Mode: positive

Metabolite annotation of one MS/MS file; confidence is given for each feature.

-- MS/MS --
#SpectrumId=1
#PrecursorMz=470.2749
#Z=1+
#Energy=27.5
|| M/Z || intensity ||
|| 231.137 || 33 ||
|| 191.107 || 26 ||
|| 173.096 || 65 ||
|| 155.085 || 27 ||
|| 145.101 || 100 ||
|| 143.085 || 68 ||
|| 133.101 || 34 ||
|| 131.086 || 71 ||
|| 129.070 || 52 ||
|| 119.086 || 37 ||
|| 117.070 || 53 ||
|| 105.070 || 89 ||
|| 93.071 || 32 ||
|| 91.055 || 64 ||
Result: Level 3: related to the [M+NH4]+ ion of a known compound, CC(=O)OC1C(OC(=O)C(C)C)C2(C)OC3(CCC2(C)C2CCCC4(CO4)C12C)COC(=O)C3, with -C2H2 (-26.0157 Da). 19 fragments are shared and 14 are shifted. So [M+NH4]+ of C24H36O8. Treat the relationship as a lead only.

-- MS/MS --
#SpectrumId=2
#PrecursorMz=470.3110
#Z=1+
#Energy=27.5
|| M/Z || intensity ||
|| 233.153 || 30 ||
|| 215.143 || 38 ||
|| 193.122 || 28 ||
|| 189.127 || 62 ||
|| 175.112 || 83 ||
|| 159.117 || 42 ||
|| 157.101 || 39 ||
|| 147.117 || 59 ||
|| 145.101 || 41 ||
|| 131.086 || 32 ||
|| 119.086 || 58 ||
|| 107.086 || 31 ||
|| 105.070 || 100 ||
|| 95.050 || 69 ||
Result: The ion is C25H44NO7+.

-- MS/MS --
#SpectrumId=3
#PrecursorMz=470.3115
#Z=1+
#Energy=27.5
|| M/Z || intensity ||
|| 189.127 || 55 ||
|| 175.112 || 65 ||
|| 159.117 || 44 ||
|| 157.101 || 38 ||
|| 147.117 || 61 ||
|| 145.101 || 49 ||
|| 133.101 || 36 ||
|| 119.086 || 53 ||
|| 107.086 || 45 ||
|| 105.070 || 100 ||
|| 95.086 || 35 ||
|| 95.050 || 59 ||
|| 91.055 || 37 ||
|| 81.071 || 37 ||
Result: C25H44NO7+; most likely C25H40O7 as [M+NH4]+. No structure assigned.
